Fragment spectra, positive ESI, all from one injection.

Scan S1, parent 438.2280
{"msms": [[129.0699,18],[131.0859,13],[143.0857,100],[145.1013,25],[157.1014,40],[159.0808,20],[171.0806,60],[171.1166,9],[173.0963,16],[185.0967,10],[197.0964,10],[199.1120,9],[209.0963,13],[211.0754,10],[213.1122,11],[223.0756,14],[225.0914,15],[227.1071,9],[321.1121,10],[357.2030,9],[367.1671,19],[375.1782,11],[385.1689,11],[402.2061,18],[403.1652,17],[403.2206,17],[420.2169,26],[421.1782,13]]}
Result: Ion formula C26H32NO5+; adduct and structure open. tR 7.9 min.
Assigned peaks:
  m/z 420.2169 C26H30NO4+ (H2O lost)
  m/z 402.2061 C26H28NO3+ (2 H2O lost)
  m/z 321.1121 C20H17O4+
  m/z 227.1071 C15H15O2+
  m/z 225.0914 C15H13O2+
  m/z 223.0756 C15H11O2+
  m/z 213.1122 C11H17O4+
  m/z 211.0754 C14H11O2+
  m/z 209.0963 C15H13O+
  m/z 199.1120 C14H15O+
  m/z 197.0964 C14H13O+
  m/z 185.0967 C13H13O+
  m/z 173.0963 C12H13O+
  m/z 171.1166 C13H15+
  m/z 171.0806 C12H11O+
  m/z 159.0808 C11H11O+
  m/z 157.1014 C12H13+
  m/z 145.1013 C11H13+
  m/z 143.0857 C11H11+
  m/z 131.0859 C10H11+
  m/z 129.0699 C10H9+

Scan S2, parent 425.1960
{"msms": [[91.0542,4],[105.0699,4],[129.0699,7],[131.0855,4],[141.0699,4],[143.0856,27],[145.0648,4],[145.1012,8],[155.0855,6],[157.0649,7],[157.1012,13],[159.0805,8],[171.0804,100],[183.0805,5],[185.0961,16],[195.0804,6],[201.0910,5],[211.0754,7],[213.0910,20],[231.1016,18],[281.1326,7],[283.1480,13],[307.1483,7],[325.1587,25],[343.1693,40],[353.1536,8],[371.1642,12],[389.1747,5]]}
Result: Ion formula C25H29O6+; adduct and structure open. tR 9.3 min.
Assigned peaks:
  m/z 389.1747 C25H25O4+ (2 H2O lost)
  m/z 371.1642 C25H23O3+ (3 H2O lost)
  m/z 353.1536 C25H21O2+ (H8O4 lost)
  m/z 343.1693 C24H23O2+ (CH6O4 lost)
  m/z 325.1587 C24H21O+
  m/z 307.1483 C24H19+
  m/z 283.1480 C22H19+
  m/z 281.1326 C22H17+
  m/z 231.1016 C14H15O3+
  m/z 213.0910 C14H13O2+
  m/z 211.0754 C14H11O2+
  m/z 201.0910 C13H13O2+
  m/z 195.0804 C14H11O+
  m/z 185.0961 C13H13O+
  m/z 183.0805 C13H11O+
  m/z 171.0804 C12H11O+
  m/z 159.0805 C11H11O+
  m/z 157.1012 C12H13+
  m/z 157.0649 C11H9O+
  m/z 155.0855 C12H11+
  m/z 145.1012 C11H13+
  m/z 143.0856 C11H11+
  m/z 141.0699 C11H9+
  m/z 129.0699 C10H9+
  m/z 105.0699 C8H9+
  m/z 91.0542 C7H7+

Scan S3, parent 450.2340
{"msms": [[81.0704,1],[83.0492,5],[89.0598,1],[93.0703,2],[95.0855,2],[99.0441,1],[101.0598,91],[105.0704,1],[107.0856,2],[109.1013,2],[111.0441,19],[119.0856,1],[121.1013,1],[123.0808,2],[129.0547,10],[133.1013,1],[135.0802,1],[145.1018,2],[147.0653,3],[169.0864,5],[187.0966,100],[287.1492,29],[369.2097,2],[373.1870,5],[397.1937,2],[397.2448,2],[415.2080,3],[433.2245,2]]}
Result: Likely formula C20H32O10 ([M+NH4]+, ion C20H36NO10+). Class: Carboxylic acids and derivatives. tR 8.5 min.
Assigned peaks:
  m/z 373.1870 C18H29O8+ (C2H7NO2 lost)
  m/z 287.1492 C14H23O6+
  m/z 187.0966 C9H15O4+
  m/z 169.0864 C9H13O3+
  m/z 129.0547 C6H9O3+
  m/z 111.0441 C6H7O2+
  m/z 101.0598 C5H9O2+
  m/z 83.0492 C5H7O+

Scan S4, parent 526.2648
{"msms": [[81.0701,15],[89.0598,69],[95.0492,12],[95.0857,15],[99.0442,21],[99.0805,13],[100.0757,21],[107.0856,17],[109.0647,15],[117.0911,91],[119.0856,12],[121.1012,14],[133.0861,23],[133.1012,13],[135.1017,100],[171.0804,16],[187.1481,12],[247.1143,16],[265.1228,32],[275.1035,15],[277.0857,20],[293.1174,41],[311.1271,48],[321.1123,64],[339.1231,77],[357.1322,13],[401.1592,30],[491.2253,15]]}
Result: Ion formula C26H40NO10+; adduct and structure open. tR 7.7 min.
Assigned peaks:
  m/z 277.0857 C18H13O3+
  m/z 265.1228 C18H17O2+
  m/z 187.1481 C14H19+
  m/z 171.0804 C12H11O+
  m/z 135.1017 C6H15O3+
  m/z 133.1012 C10H13+
  m/z 133.0861 C6H13O3+
  m/z 121.1012 C9H13+
  m/z 119.0856 C9H11+
  m/z 117.0911 C6H13O2+
  m/z 109.0647 C7H9O+
  m/z 107.0856 C8H11+
  m/z 99.0805 C6H11O+
  m/z 99.0442 C5H7O2+
  m/z 95.0857 C7H11+
  m/z 95.0492 C6H7O+
  m/z 89.0598 C4H9O2+
  m/z 81.0701 C6H9+

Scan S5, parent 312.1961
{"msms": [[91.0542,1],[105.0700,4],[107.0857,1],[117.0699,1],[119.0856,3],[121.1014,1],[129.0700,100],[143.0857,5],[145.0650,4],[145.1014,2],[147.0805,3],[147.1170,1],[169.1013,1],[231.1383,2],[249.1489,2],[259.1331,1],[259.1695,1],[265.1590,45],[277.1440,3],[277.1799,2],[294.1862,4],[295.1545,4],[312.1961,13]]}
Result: Ion formula C20H26NO2+; adduct and structure open. tR 7.4 min.
Assigned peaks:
  m/z 312.1961 C20H26NO2+ (precursor)
  m/z 265.1590 C19H21O+ (CH5NO lost)
  m/z 145.0650 C10H9O+
  m/z 143.0857 C11H11+
  m/z 129.0700 C10H9+

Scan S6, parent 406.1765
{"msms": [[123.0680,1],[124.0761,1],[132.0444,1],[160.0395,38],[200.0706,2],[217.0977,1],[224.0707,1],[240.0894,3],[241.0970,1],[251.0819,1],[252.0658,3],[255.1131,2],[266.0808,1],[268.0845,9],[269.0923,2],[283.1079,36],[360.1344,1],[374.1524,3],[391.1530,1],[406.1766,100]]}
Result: Likely formula C23H23N3O4 ([M+H]+, ion C23H24N3O4+). tR 8.4 min.
Assigned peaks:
  m/z 406.1766 C23H24N3O4+ (precursor)
  m/z 283.1079 C16H15N2O3+
  m/z 269.0923 C15H13N2O3+
  m/z 268.0845 C15H12N2O3+•
  m/z 255.1131 C15H15N2O2+
  m/z 252.0658 C15H10NO3+
  m/z 200.0706 C12H10NO2+
  m/z 160.0395 C9H6NO2+

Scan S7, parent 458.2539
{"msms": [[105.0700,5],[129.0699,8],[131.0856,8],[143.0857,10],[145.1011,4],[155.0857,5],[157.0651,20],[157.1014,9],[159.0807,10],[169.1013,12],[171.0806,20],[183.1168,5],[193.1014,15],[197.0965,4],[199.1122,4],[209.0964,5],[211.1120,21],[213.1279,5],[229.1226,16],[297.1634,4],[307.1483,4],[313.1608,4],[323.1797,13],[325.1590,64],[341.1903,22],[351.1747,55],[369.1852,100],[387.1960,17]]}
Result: Likely formula C26H32O6 ([M+NH4]+, ion C26H36NO6+). tR 8.3 min.
Assigned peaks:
  m/z 387.1960 C26H27O3+ (H9NO3 lost)
  m/z 369.1852 C26H25O2+ (H11NO4 lost)
  m/z 341.1903 C25H25O+
  m/z 325.1590 C24H21O+
  m/z 323.1797 C25H23+
  m/z 297.1634 C23H21+
  m/z 229.1226 C15H17O2+
  m/z 213.1279 C15H17O+
  m/z 211.1120 C15H15O+
  m/z 209.0964 C15H13O+
  m/z 197.0965 C14H13O+
  m/z 193.1014 C15H13+
  m/z 183.1168 C14H15+
  m/z 171.0806 C12H11O+
  m/z 169.1013 C13H13+
  m/z 159.0807 C11H11O+
  m/z 157.1014 C12H13+
  m/z 157.0651 C11H9O+
  m/z 155.0857 C12H11+
  m/z 143.0857 C11H11+
  m/z 131.0856 C10H11+
  m/z 129.0699 C10H9+
  m/z 105.0700 C8H9+

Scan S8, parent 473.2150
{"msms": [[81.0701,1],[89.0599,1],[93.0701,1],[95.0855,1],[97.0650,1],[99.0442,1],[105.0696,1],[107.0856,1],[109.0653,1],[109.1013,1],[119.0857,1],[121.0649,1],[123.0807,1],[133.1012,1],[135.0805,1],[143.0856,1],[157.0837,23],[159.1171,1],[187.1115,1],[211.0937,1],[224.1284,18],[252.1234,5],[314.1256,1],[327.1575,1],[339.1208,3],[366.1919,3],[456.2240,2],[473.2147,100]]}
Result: Likely formula C24H34O8 ([M+Na]+, ion C24H34NaO8+). Another ion of the same compound would help confirm this. tR 8.1 min.
Assigned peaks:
  m/z 473.2147 C24H34NaO8+ (precursor)
  m/z 339.1208 C18H20NaO5+
  m/z 327.1575 C18H24NaO4+
  m/z 157.0837 C6H14NaO3+
  m/z 133.1012 C10H13+
  m/z 109.1013 C8H13+
  m/z 109.0653 C7H9O+
  m/z 107.0856 C8H11+
  m/z 105.0696 C8H9+
  m/z 95.0855 C7H11+

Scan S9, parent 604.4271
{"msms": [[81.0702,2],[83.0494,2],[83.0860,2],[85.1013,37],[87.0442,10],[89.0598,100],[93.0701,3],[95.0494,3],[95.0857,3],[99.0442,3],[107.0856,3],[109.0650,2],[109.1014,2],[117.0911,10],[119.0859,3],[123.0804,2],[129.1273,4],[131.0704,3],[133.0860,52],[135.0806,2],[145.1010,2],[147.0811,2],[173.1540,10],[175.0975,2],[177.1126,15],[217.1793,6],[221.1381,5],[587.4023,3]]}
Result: Likely formula C28H58O12 ([M+NH4]+, ion C28H62NO12+). Class: Organooxygen compounds. tR 8.5 min.
Ranked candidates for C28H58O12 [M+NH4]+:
  CCCCCCOCCOCCOCCOCCOCCOCCOCCOCCOCCOCCOCCO (49%)
  CCC(C)CCOCCOCCOCCOCCOCCOCCOCCOCCOCCOCCOCCO (in silico) (4%)
  something else (47%)
Assigned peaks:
  m/z 221.1381 C10H21O5+
  m/z 217.1793 C12H25O3+
  m/z 177.1126 C8H17O4+
  m/z 173.1540 C10H21O2+
  m/z 133.0860 C6H13O3+
  m/z 129.1273 C8H17O+
  m/z 117.0911 C6H13O2+
  m/z 89.0598 C4H9O2+
  m/z 87.0442 C4H7O2+
  m/z 85.1013 C6H13+

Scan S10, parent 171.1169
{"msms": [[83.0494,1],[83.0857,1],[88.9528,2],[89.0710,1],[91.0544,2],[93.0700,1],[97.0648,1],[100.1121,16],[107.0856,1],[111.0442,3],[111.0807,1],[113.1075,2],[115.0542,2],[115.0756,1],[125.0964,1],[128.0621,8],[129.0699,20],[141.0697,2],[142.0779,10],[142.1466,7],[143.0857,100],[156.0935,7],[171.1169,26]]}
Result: Ion formula C13H15+; adduct and structure open. tR 7.6 min.
Assigned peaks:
  m/z 171.1169 C13H15+ (precursor)
  m/z 143.0857 C11H11+ (C2H4 lost)
  m/z 129.0699 C10H9+ (C3H6 lost)

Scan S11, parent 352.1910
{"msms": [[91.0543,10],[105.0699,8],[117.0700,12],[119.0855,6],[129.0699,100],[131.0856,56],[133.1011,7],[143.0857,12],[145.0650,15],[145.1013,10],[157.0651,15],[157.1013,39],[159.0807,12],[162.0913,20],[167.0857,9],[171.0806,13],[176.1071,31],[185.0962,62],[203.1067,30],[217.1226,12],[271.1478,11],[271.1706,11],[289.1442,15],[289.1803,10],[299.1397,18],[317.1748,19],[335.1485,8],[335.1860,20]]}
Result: Ion formula C22H26NO3+; adduct and structure open. tR 8.4 min.
Assigned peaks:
  m/z 271.1478 C21H19+ (CH7NO3 lost)
  m/z 217.1226 C14H17O2+
  m/z 203.1067 C13H15O2+
  m/z 185.0962 C13H13O+
  m/z 176.1071 C11H14NO+
  m/z 171.0806 C12H11O+
  m/z 167.0857 C13H11+
  m/z 162.0913 C10H12NO+
  m/z 159.0807 C11H11O+
  m/z 157.1013 C12H13+
  m/z 157.0651 C11H9O+
  m/z 145.1013 C11H13+
  m/z 145.0650 C10H9O+
  m/z 143.0857 C11H11+
  m/z 133.1011 C10H13+
  m/z 131.0856 C10H11+
  m/z 129.0699 C10H9+
  m/z 119.0855 C9H11+
  m/z 117.0700 C9H9+
  m/z 105.0699 C8H9+
  m/z 91.0543 C7H7+

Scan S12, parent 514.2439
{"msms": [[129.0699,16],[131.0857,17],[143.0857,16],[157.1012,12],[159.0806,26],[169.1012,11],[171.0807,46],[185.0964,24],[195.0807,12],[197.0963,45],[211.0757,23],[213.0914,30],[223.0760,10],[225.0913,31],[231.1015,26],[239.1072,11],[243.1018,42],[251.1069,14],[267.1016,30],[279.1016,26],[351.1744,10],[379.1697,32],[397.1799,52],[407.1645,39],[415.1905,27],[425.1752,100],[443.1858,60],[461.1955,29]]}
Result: Likely formula C28H32O8 ([M+NH4]+, ion C28H36NO8+). tR 8.6 min.
Assigned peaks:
  m/z 461.1955 C28H29O6+ (2 H2O + NH3 lost)
  m/z 443.1858 C28H27O5+ (H9NO3 lost)
  m/z 425.1752 C28H25O4+ (H11NO4 lost)
  m/z 415.1905 C27H27O4+ (CH9NO4 lost)
  m/z 397.1799 C27H25O3+
  m/z 379.1697 C27H23O2+
  m/z 351.1744 C26H23O+
  m/z 279.1016 C18H15O3+
  m/z 267.1016 C17H15O3+
  m/z 251.1069 C17H15O2+
  m/z 243.1018 C15H15O3+
  m/z 239.1072 C16H15O2+
  m/z 231.1015 C14H15O3+
  m/z 225.0913 C15H13O2+
  m/z 223.0760 C15H11O2+
  m/z 213.0914 C14H13O2+
  m/z 211.0757 C14H11O2+
  m/z 197.0963 C14H13O+
  m/z 195.0807 C14H11O+
  m/z 185.0964 C13H13O+
  m/z 171.0807 C12H11O+
  m/z 169.1012 C13H13+
  m/z 159.0806 C11H11O+
  m/z 157.1012 C12H13+
  m/z 143.0857 C11H11+
  m/z 131.0857 C10H11+
  m/z 129.0699 C10H9+

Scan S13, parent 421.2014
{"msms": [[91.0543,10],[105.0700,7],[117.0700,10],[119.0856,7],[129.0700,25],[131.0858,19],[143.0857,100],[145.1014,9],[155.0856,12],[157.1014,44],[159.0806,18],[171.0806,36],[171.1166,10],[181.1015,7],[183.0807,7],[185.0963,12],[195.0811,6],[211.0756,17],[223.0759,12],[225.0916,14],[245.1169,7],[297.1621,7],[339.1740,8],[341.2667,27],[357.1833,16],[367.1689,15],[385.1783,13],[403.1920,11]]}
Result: Best ion formula, uncertain: C26H29O5+. tR 8.8 min.
Assigned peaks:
  m/z 403.1920 C26H27O4+ (H2O lost)
  m/z 367.1689 C26H23O2+ (3 H2O lost)
  m/z 339.1740 C25H23O+ (CH6O4 lost)
  m/z 245.1169 C15H17O3+
  m/z 225.0916 C15H13O2+
  m/z 223.0759 C15H11O2+
  m/z 211.0756 C14H11O2+
  m/z 195.0811 C14H11O+
  m/z 185.0963 C13H13O+
  m/z 183.0807 C13H11O+
  m/z 181.1015 C14H13+
  m/z 171.1166 C13H15+
  m/z 171.0806 C12H11O+
  m/z 159.0806 C11H11O+
  m/z 157.1014 C12H13+
  m/z 155.0856 C12H11+
  m/z 145.1014 C11H13+
  m/z 143.0857 C11H11+
  m/z 131.0858 C10H11+
  m/z 129.0700 C10H9+
  m/z 119.0856 C9H11+
  m/z 117.0700 C9H9+
  m/z 105.0700 C8H9+
  m/z 91.0543 C7H7+

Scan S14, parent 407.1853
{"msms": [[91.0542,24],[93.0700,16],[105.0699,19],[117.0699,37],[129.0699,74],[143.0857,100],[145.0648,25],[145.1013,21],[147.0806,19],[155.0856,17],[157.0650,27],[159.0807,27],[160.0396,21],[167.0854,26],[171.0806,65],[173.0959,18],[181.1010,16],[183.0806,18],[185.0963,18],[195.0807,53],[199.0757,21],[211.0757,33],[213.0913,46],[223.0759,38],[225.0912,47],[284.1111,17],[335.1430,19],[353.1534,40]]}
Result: Ion formula C25H27O5+; adduct and structure open. tR 8.5 min.
Assigned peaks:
  m/z 353.1534 C25H21O2+ (3 H2O lost)
  m/z 335.1430 C25H19O+ (H8O4 lost)
  m/z 225.0912 C15H13O2+
  m/z 223.0759 C15H11O2+
  m/z 213.0913 C14H13O2+
  m/z 211.0757 C14H11O2+
  m/z 199.0757 C13H11O2+
  m/z 195.0807 C14H11O+
  m/z 185.0963 C13H13O+
  m/z 183.0806 C13H11O+
  m/z 181.1010 C14H13+
  m/z 173.0959 C12H13O+
  m/z 171.0806 C12H11O+
  m/z 167.0854 C13H11+
  m/z 159.0807 C11H11O+
  m/z 157.0650 C11H9O+
  m/z 155.0856 C12H11+
  m/z 147.0806 C10H11O+
  m/z 145.1013 C11H13+
  m/z 145.0648 C10H9O+
  m/z 143.0857 C11H11+
  m/z 129.0699 C10H9+
  m/z 117.0699 C9H9+
  m/z 105.0699 C8H9+
  m/z 93.0700 C7H9+
  m/z 91.0542 C7H7+

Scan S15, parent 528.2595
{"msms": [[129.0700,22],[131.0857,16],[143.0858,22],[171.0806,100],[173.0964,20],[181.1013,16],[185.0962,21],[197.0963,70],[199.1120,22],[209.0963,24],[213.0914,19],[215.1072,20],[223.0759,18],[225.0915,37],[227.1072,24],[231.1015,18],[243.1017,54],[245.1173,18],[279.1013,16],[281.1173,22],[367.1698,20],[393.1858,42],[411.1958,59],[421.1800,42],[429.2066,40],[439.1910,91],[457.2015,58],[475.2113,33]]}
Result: Likely formula C29H34O8 ([M+NH4]+, ion C29H38NO8+). tR 8.7 min.
Assigned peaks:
  m/z 475.2113 C29H31O6+ (2 H2O + NH3 lost)
  m/z 457.2015 C29H29O5+ (H9NO3 lost)
  m/z 439.1910 C29H27O4+ (H11NO4 lost)
  m/z 429.2066 C28H29O4+ (CH9NO4 lost)
  m/z 411.1958 C28H27O3+
  m/z 393.1858 C28H25O2+
  m/z 367.1698 C26H23O2+
  m/z 281.1173 C18H17O3+
  m/z 279.1013 C18H15O3+
  m/z 245.1173 C15H17O3+
  m/z 243.1017 C15H15O3+
  m/z 231.1015 C14H15O3+
  m/z 227.1072 C15H15O2+
  m/z 225.0915 C15H13O2+
  m/z 223.0759 C15H11O2+
  m/z 215.1072 C14H15O2+
  m/z 213.0914 C14H13O2+
  m/z 209.0963 C15H13O+
  m/z 199.1120 C14H15O+
  m/z 197.0963 C14H13O+
  m/z 185.0962 C13H13O+
  m/z 181.1013 C14H13+
  m/z 173.0964 C12H13O+
  m/z 171.0806 C12H11O+
  m/z 143.0858 C11H11+
  m/z 131.0857 C10H11+
  m/z 129.0700 C10H9+

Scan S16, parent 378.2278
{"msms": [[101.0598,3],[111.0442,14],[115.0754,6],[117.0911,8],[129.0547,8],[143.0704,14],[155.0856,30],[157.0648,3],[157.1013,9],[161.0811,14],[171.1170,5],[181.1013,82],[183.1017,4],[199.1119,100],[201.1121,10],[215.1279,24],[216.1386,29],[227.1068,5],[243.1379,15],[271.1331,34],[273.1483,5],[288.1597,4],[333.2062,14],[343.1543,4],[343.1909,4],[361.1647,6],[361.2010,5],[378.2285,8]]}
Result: Ion formula C21H32NO5+; adduct and structure open. tR 8.2 min.
Assigned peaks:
  m/z 378.2285 C21H32NO5+ (precursor)
  m/z 361.2010 C21H29O5+ (NH3 lost)
  m/z 343.1909 C21H27O4+ (H2O + NH3 lost)
  m/z 333.2062 C20H29O4+ (CH3NO lost)
  m/z 288.1597 C17H22NO3+ (C4H10O2 lost)
  m/z 273.1483 C17H21O3+
  m/z 243.1379 C16H19O2+
  m/z 216.1386 C14H18NO+
  m/z 215.1279 C11H19O4+
  m/z 201.1121 C10H17O4+
  m/z 199.1119 C14H15O+
  m/z 183.1017 C10H15O3+
  m/z 181.1013 C14H13+
  m/z 171.1170 C13H15+
  m/z 161.0811 C7H13O4+
  m/z 157.1013 C12H13+
  m/z 155.0856 C12H11+
  m/z 143.0704 C7H11O3+
  m/z 129.0547 C6H9O3+
  m/z 117.0911 C6H13O2+
  m/z 115.0754 C6H11O2+
  m/z 111.0442 C6H7O2+

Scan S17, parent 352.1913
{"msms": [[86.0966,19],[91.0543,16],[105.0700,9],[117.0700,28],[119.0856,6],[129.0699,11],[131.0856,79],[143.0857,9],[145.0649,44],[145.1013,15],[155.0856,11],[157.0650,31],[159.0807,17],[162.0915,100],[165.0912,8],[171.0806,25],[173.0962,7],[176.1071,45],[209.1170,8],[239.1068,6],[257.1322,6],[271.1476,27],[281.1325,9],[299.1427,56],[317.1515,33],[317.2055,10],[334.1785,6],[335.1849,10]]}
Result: Ion formula C22H26NO3+; adduct and structure open. tR 8.8 min.
Assigned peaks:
  m/z 299.1427 C22H19O+ (2 H2O + NH3 lost)
  m/z 281.1325 C22H17+ (H9NO3 lost)
  m/z 271.1476 C21H19+ (CH7NO3 lost)
  m/z 257.1322 C20H17+ (C2H9NO3 lost)
  m/z 239.1068 C16H15O2+
  m/z 209.1170 C12H17O3+
  m/z 176.1071 C11H14NO+
  m/z 173.0962 C12H13O+
  m/z 171.0806 C12H11O+
  m/z 165.0912 C10H13O2+
  m/z 162.0915 C10H12NO+
  m/z 159.0807 C11H11O+
  m/z 157.0650 C11H9O+
  m/z 155.0856 C12H11+
  m/z 145.1013 C11H13+
  m/z 145.0649 C10H9O+
  m/z 143.0857 C11H11+
  m/z 131.0856 C10H11+
  m/z 129.0699 C10H9+
  m/z 119.0856 C9H11+
  m/z 117.0700 C9H9+
  m/z 105.0700 C8H9+
  m/z 91.0543 C7H7+
  m/z 86.0966 C5H12N+

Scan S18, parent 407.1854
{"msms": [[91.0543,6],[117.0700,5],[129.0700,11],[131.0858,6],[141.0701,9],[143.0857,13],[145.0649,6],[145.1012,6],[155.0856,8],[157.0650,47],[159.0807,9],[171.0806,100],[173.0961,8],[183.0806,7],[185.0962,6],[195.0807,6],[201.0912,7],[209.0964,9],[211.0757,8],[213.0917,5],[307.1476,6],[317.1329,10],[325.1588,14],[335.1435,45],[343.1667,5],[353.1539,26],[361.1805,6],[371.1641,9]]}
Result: Ion formula C25H27O5+; adduct and structure open. tR 8.9 min.
Assigned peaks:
  m/z 371.1641 C25H23O3+ (2 H2O lost)
  m/z 361.1805 C24H25O3+ (CH2O2 lost)
  m/z 353.1539 C25H21O2+ (3 H2O lost)
  m/z 335.1435 C25H19O+ (H8O4 lost)
  m/z 325.1588 C24H21O+ (CH6O4 lost)
  m/z 317.1329 C25H17+ (H10O5 lost)
  m/z 307.1476 C24H19+
  m/z 213.0917 C14H13O2+
  m/z 211.0757 C14H11O2+
  m/z 209.0964 C15H13O+
  m/z 201.0912 C13H13O2+
  m/z 195.0807 C14H11O+
  m/z 185.0962 C13H13O+
  m/z 183.0806 C13H11O+
  m/z 173.0961 C12H13O+
  m/z 171.0806 C12H11O+
  m/z 159.0807 C11H11O+
  m/z 157.0650 C11H9O+
  m/z 155.0856 C12H11+
  m/z 145.1012 C11H13+
  m/z 145.0649 C10H9O+
  m/z 143.0857 C11H11+
  m/z 141.0701 C11H9+
  m/z 131.0858 C10H11+
  m/z 129.0700 C10H9+
  m/z 117.0700 C9H9+
  m/z 91.0543 C7H7+

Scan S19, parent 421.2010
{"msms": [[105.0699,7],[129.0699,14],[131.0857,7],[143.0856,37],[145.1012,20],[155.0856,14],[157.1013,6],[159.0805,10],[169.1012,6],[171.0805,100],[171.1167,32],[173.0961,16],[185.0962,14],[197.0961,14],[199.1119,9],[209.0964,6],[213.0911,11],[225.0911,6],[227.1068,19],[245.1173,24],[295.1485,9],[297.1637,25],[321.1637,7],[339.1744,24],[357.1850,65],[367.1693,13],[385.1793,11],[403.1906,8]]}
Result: Ion formula C26H29O5+; adduct and structure open. tR 9.3 min.
Assigned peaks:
  m/z 403.1906 C26H27O4+ (H2O lost)
  m/z 385.1793 C26H25O3+ (2 H2O lost)
  m/z 367.1693 C26H23O2+ (3 H2O lost)
  m/z 357.1850 C25H25O2+ (CH2O2 + H2O lost)
  m/z 339.1744 C25H23O+ (CH6O4 lost)
  m/z 321.1637 C25H21+
  m/z 297.1637 C23H21+
  m/z 295.1485 C23H19+
  m/z 245.1173 C15H17O3+
  m/z 227.1068 C15H15O2+
  m/z 225.0911 C15H13O2+
  m/z 213.0911 C14H13O2+
  m/z 209.0964 C15H13O+
  m/z 199.1119 C14H15O+
  m/z 197.0961 C14H13O+
  m/z 185.0962 C13H13O+
  m/z 173.0961 C12H13O+
  m/z 171.1167 C13H15+
  m/z 171.0805 C12H11O+
  m/z 169.1012 C13H13+
  m/z 159.0805 C11H11O+
  m/z 157.1013 C12H13+
  m/z 155.0856 C12H11+
  m/z 145.1012 C11H13+
  m/z 143.0856 C11H11+
  m/z 131.0857 C10H11+
  m/z 129.0699 C10H9+
  m/z 105.0699 C8H9+

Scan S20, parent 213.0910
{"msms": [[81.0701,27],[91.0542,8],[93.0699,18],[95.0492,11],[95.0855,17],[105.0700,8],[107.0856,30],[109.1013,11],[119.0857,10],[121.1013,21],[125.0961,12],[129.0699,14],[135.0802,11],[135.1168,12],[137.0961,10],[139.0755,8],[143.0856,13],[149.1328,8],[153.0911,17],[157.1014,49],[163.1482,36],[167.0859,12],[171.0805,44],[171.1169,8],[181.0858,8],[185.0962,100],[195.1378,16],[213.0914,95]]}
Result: Ion formula C14H13O2+; adduct and structure open. tR 7.3 min.
Assigned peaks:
  m/z 213.0914 C14H13O2+ (precursor)
  m/z 185.0962 C13H13O+ (CO lost)
  m/z 171.0805 C12H11O+ (C2H2O lost)
  m/z 167.0859 C13H11+ (CH2O2 lost)
  m/z 157.1014 C12H13+ (C2O2 lost)
  m/z 143.0856 C11H11+ (C3H2O2 lost)
  m/z 129.0699 C10H9+ (C4H4O2 lost)
  m/z 105.0700 C8H9+
  m/z 95.0492 C6H7O+
  m/z 93.0699 C7H9+
  m/z 91.0542 C7H7+
  m/z 81.0701 C6H9+

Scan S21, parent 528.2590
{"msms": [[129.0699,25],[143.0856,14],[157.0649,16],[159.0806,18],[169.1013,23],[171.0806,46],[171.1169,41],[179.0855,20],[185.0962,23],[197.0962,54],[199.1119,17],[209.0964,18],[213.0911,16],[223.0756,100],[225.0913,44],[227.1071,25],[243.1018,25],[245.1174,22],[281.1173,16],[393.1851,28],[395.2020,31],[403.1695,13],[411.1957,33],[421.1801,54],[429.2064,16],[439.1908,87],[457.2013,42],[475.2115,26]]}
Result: Likely formula C29H34O8 ([M+NH4]+, ion C29H38NO8+). tR 8.0 min.
Assigned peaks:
  m/z 475.2115 C29H31O6+ (2 H2O + NH3 lost)
  m/z 457.2013 C29H29O5+ (H9NO3 lost)
  m/z 439.1908 C29H27O4+ (H11NO4 lost)
  m/z 429.2064 C28H29O4+ (CH9NO4 lost)
  m/z 411.1957 C28H27O3+
  m/z 395.2020 C28H27O2+
  m/z 393.1851 C28H25O2+
  m/z 281.1173 C18H17O3+
  m/z 245.1174 C15H17O3+
  m/z 243.1018 C15H15O3+
  m/z 227.1071 C15H15O2+
  m/z 225.0913 C15H13O2+
  m/z 223.0756 C15H11O2+
  m/z 213.0911 C14H13O2+
  m/z 209.0964 C15H13O+
  m/z 199.1119 C14H15O+
  m/z 197.0962 C14H13O+
  m/z 185.0962 C13H13O+
  m/z 179.0855 C14H11+
  m/z 171.1169 C13H15+
  m/z 171.0806 C12H11O+
  m/z 169.1013 C13H13+
  m/z 159.0806 C11H11O+
  m/z 157.0649 C11H9O+
  m/z 143.0856 C11H11+
  m/z 129.0699 C10H9+

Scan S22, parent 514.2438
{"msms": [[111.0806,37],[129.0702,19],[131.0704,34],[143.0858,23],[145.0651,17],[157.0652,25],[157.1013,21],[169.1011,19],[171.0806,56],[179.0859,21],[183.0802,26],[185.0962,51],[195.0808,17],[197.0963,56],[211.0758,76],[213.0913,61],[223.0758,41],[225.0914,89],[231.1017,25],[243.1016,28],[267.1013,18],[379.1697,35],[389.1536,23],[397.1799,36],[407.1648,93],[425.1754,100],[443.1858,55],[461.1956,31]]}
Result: Likely formula C28H32O8 ([M+NH4]+, ion C28H36NO8+). tR 8.0 min.
Assigned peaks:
  m/z 461.1956 C28H29O6+ (2 H2O + NH3 lost)
  m/z 443.1858 C28H27O5+ (H9NO3 lost)
  m/z 425.1754 C28H25O4+ (H11NO4 lost)
  m/z 397.1799 C27H25O3+
  m/z 379.1697 C27H23O2+
  m/z 267.1013 C17H15O3+
  m/z 243.1016 C15H15O3+
  m/z 231.1017 C14H15O3+
  m/z 225.0914 C15H13O2+
  m/z 223.0758 C15H11O2+
  m/z 213.0913 C14H13O2+
  m/z 211.0758 C14H11O2+
  m/z 197.0963 C14H13O+
  m/z 195.0808 C14H11O+
  m/z 185.0962 C13H13O+
  m/z 183.0802 C13H11O+
  m/z 179.0859 C14H11+
  m/z 171.0806 C12H11O+
  m/z 169.1011 C13H13+
  m/z 157.1013 C12H13+
  m/z 157.0652 C11H9O+
  m/z 145.0651 C10H9O+
  m/z 143.0858 C11H11+
  m/z 131.0704 C6H11O3+
  m/z 129.0702 C10H9+
  m/z 111.0806 C7H11O+

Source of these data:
Source given for the study: environmental samples
Mass spectrometer: Q Exactive
Study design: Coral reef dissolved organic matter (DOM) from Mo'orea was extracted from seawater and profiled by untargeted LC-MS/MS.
Material: seawater DOM (PPL extract)
Setting: coral reef, Mo'orea
Method: Q Exactive LC-MS/MS, PPL extract
Dataset: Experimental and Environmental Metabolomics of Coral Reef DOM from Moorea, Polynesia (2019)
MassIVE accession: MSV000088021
